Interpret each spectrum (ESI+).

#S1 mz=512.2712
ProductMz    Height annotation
  69.0342        45
  85.0292       351 C4H5O2+
  93.0706       695   C7H9+
  94.0738        47
  95.0863       121  C7H11+
  97.0292        84 C5H5O2+
 107.0862       225  C8H11+
 109.1018       745  C8H13+
 110.1054        47
 127.0396        91 C6H7O3+
 135.1173       999 C10H15+
 136.1207        98
 145.0501       133 C6H9O4+
 153.1279       750 C10H17O+
 154.1310        73
 163.0607        63 C6H11O5+
 297.1704       497
 298.1736       102
 315.1809       141 C16H27O6+
 325.1142        81 C12H21O10+
Annotation: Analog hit: 2-(hydroxymethyl)-6-[4-(hydroxymethyl)-1-propan-2-ylcyclohex-3-en-1-yl]oxyoxane-3,4,5-triol | CC(C)C1(OC2OC(CO)C(O)C(O)C2O)CC=C(CO)CC1 | [M+NH4]+ | delta +162.0528 | +C6H10O5. 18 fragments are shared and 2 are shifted. Ion C22H42NO12+, neutral C22H38O12. Treat the relationship as a lead only. RT 388 s.

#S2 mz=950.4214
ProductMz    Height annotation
  72.0816        90 C4H10N+
  82.0658       106  C5H8N+
  84.0451       114 C4H6NO+
  96.0451        75 C5H6NO+
  98.0607        57 C5H8NO+
 126.0555       269 C6H8NO2+
 128.0711       740 C6H10NO2+
 138.0553       999 C7H8NO2+
 139.0589        59
 144.0659       177 C6H10NO3+
 144.1023       314 C7H14NO2+
 168.0659       273 C8H10NO3+
 173.0925       587 C7H13N2O3+
 186.0766       164 C8H12NO4+
 199.1081       171 C9H15N2O3+
 204.0871        80 C8H14NO5+
 239.1032       109 C11H15N2O4+
 244.1298        65 C10H18N3O4+
 262.1404       253 C10H20N3O5+
 302.1353       217 C12H20N3O6+
 329.1718       125 C15H25N2O6+
 391.1834       154
 560.2464        62
 747.3422       295 C30H55N2O19+
 748.3455       117
 950.4223       961 C39H64N7O20+ precursor
Annotation: Likely formula C39H63N7O20 ([M+H]+, ion C39H64N7O20+). Class: Carboxylic acids and derivatives. RT 388 s.
Candidates for C39H63N7O20 [M+H]+, with the chance of each: Cymbidine A, CC(=O)NC1C(OC2C3COC(O3)C(NC(C)=O)C2OC(C)C(=O)NC(C(=O)NC(CCC(=O)NC(CCCC(N)C(=O)O)C(=O)NC(C)C(=O)O)C(=O)O)C(C)C)OC(CO)C(O)C1O: 0.54; not listed: 0.46

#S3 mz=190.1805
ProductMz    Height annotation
  57.0707        11   C4H9+
  70.0659        82
  79.0549         8   C6H7+
  81.0343        24
  88.0764       165
  89.0798        11
  91.0549        15
  93.0707        11 C7H9+ (loss of C3H15NO2)
 102.0919        47
 105.0704        18
 106.0869        91
 107.0850        11
 117.0697        11
 119.0858        11
 121.0651         8
 121.1016        11
 122.0610         8
 131.0496        15
 131.0860        49
 133.1016        33
 135.0811        11
 145.1015        27
 146.0602        19
 146.1544        14
 149.0237        39
 149.0963        11
 150.0275         9
 161.0714         8
 163.0758        11
 163.1119        10
 172.1701        87 C10H22NO+ (loss of H2O)
 173.0717        12
 173.0956        13
 173.1330        22
 173.1735        12
 190.1806       999 C10H24NO2+ precursor
Annotation: The ion is C10H24NO2+. RT 391 s.

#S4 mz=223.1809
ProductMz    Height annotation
  67.0551       317   C5H7+
  93.0706        74   C7H9+
  95.0499       999  C6H7O+
  96.0532        92
 110.0606        63 C6H8NO+
 121.0653       124  C8H9O+
 122.0687       119
 129.1392       768 C7H17N2+ (loss of C6H6O)
 130.1427        81
 165.0550        56
 206.0451        40
 206.0815        50
 223.1811       151 C13H23N2O+ precursor
Annotation: Likely formula C13H22N2O ([M+H]+, ion C13H23N2O+). RT 394 s.
Candidates for C13H22N2O [M+H]+, with the chance of each: Nigragillin, CC=CC=CC(=O)N1CC(C)N(C)CC1C: 0.28; 1-(2,4,6-trimethylpiperazin-1-yl)hexa-2,4-dien-1-one, CC=CC=CC(=O)N1C(C)CN(C)CC1C: 0.10; not listed: 0.62

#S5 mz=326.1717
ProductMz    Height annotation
  89.0604        70 C4H9O2+
  95.0612        43 C5H7N2+
  98.9849       424
 110.0719       999 C5H8N3+
 111.0752        53
 156.0772       418 C6H10N3O2+
 174.9928        80
 251.0009        43
 280.1666        91 C14H22N3O3+ (loss of CH2O2)
 326.1719       585 C15H24N3O5+ precursor
Annotation: Likely formula C15H23N3O5 ([M+H]+, ion C15H24N3O5+). Class: Carboxylic acids and derivatives. RT 394 s.
Candidates for C15H23N3O5 [M+H]+, with the chance of each: O=C(O)CCCCCCCC(=O)NC(Cc1cnc[nH]1)C(=O)O (in silico): 0.13; not listed: 0.87

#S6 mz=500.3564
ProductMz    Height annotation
  60.0565        49
  70.0659       133  C4H8N+
  72.0816       225 C4H10N+
  86.0971       851 C5H12N+
  87.1004        39
 115.0871        45 C5H11N2O+
 116.0712        74 C5H10NO2+
 156.1136       105 C7H14N3O+
 158.0928        86 C6H12N3O2+
 175.1194       232 C6H15N4O2+
 185.1654       242 C10H21N2O+
 213.1603       115
 271.1771       106 C12H23N4O3+
 500.3569       999 C23H46N7O5+ precursor
Annotation: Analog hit: leucylleucylarginine | CC(C)CC(N)C(=O)NC(CC(C)C)C(=O)NC(CCCN=C(N)N)C(=O)O | [M+H]+ | delta +99.0684 | +C5H9NO. 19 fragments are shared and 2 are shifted. That gives C23H45N7O5 ([M+H]+). The scaffold is a hypothesis. RT 397 s.

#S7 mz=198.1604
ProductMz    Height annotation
  69.0708        82   C5H9+
  70.0660       666  C4H8N+
  71.0500        48  C4H7O+
  71.0693        48
  72.0453        69 C3H6NO+
  74.0973       999 C4H12N+
  79.0550        51   C6H7+
  81.0707        48   C6H9+
  83.0863        87  C6H11+
  91.0550        67   C7H7+
  93.0707       114   C7H9+
  95.0500        47  C6H7O+
  95.0865        43  C7H11+
  97.0657        43  C6H9O+
  98.0608       340 C5H8NO+
 100.0764       351 C5H10NO+ (loss of C5H10N2)
 103.0545        42 C8H7+ (loss of C2H13N3O)
 107.0863        45 C8H11+ (loss of C2H9N3O)
 109.0770        70 C6H9N2+ (loss of C4H11NO)
 111.0447        63
 121.0655       121
 121.0767       144 C7H9N2+ (loss of C3H11NO)
 126.0555        49
 135.0811        55
 135.0923       126 C8H11N2+ (loss of C2H9NO)
 137.0713        50
 139.0759        49
 152.0704        43
 162.0555       175
 163.0594        46
 163.0871       240
 166.0632        65
 180.0660       196
 181.0865       384
 181.0987       115
 198.1642        44
Annotation: The ion is C10H20N3O+. Another ion of the same compound would help confirm this. RT 397 s.

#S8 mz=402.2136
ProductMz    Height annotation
  58.0661        51  C3H8N+
  81.0707       186   C6H9+
  84.0815       157 C5H10N+
  99.0448        73 C5H7O2+
 101.0240        56 C4H5O3+
 102.0920       120 C5H12NO+
 110.0719       155
 120.0813        40 C8H10N+
 123.1174       345  C9H15+
 145.0500       477 C6H9O4+
 146.0533        39
 162.0765        44 C6H12NO4+
 202.1079       928 C9H16NO4+
 203.1115       105
 237.1352        53 C10H21O6+
 402.2139       999 C19H32NO8+ precursor
Annotation: Likely formula C19H31NO8 ([M+H]+, ion C19H32NO8+). Class: Carboxylic acids and derivatives. RT 400 s.
Candidates for C19H31NO8 [M+H]+, with the chance of each: CC1(C)CC(OC(=O)CCC(=O)O)CC(C)(C)N1CCOC(=O)CCC(=O)O (in silico): 0.22; not listed: 0.78

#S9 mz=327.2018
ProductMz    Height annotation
  89.0604       999 C4H9O2+
  90.0638        43
 133.0864       496 C6H13O3+
 177.1127       165 C8H17O4+
 327.2026       373 C14H31O8+ precursor
Annotation: The ion is C14H31O8+. Class: Organooxygen compounds. RT 402 s.

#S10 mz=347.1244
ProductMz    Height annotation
  70.0660        64  C4H8N+
  85.0291        38 C4H5O2+
 107.0499       116  C7H7O+
 108.0532        73
 127.0393        49 C6H7O3+
 131.0859       116 C10H11+
 132.0895       149
 137.0604        30 C8H9O2+
 149.0965        30 C10H13O+
 167.1072        32 C10H15O2+
 169.0767        32 C11H9N2+
 176.1075        62 C11H14NO+
 193.0770        46 C13H9N2+
 195.0924        60 C13H11N2+
 205.0737        31
 206.0843        33
 211.0871       315 C13H11N2O+
 212.0908        60
 221.0722        31 C14H9N2O+
 222.0783        58
 222.1136        40 C12H16NO3+
 235.0880        71 C15H11N2O+
 239.0820       161 C14H11N2O2+
 240.0859        35
 247.0883        43 C16H11N2O+
 257.0929        50 C14H13N2O3+ (loss of C3H6O3)
 265.0986        34 C16H13N2O2+ (loss of CH6O4)
 283.1087       102 C16H15N2O3+ (loss of CH2O2 + H2O)
 285.0879        63 C15H13N2O4+ (loss of C2H6O2)
 293.0927        93 C17H13N2O3+ (loss of 3 H2O)
 301.1189       124 C16H17N2O4+ (loss of CH2O2)
 302.1227        41
 311.1038       130 C17H15N2O4+ (loss of 2 H2O)
 329.1143       504 C17H17N2O5+ (loss of H2O)
 330.1167       120
 347.1249       999 C17H19N2O6+ precursor
Annotation: Likely formula C17H18N2O6 ([M+H]+, ion C17H19N2O6+). RT 407 s.

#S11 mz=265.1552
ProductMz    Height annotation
  55.0551        41   C4H7+
  72.0816       999 C4H10N+ valine immonium
  73.0849        49
 102.0920        87
 120.0813       106 C8H10N+ phenylalanine immonium
 166.0867       109 C9H12NO2+ from *NC(Cc1ccccc1)C(=O)O
 265.1554        57 C14H21N2O3+ precursor
Annotation: [M+H]+ of Valylphenylalanine (C14H20N2O3); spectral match. CC(C)C(N)C(=O)NC(Cc1ccccc1)C(=O)O A positional isomer or stereoisomer could give the same spectrum. Class: Carboxylic acids and derivatives. RT 409 s.

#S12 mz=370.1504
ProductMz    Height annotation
  69.0343        88  C4H5O+
  70.0660       310  C4H8N+
  72.0451        51 C3H6NO+
  80.0501        46  C5H6N+
  81.0343       184  C5H5O+
  82.0659       247  C5H8N+
  83.0499       298  C5H7O+
  85.0290        49 C4H5O2+
  91.0549       180   C7H7+
 100.0764        63 C5H10NO+
 107.0497        73  C7H7O+
 110.0607       674 C6H8NO+
 111.0445       121 C6H7O2+
 117.0703        80   C9H9+
 128.0711       261 C6H10NO2+
 129.0552       107 C6H9O3+
 141.1026       126
 145.0652       135 C10H9O+
 146.0814       212 C6H12NO3+
 161.0598        44 C10H9O2+
 167.0706        75 C9H11O3+
 169.0974       102
 179.0710        47 C10H11O3+
 189.0551        47 C11H9O3+
 259.0798        77
 334.1274        54
 352.1400       999 C17H22NO7+ (loss of H2O)
 353.1442       270
 370.1479       153 C17H24NO8+ precursor
Annotation: Ion formula probably C17H24NO8+. Another ion of the same compound would help confirm this. RT 410 s.

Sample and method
Species: Cyrtopodium glutiniferum
Instrument: Q Exactive Plus
Preparation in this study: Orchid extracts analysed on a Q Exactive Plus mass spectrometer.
Project: Cyrtopodium glutiniferum Atlantic Forest
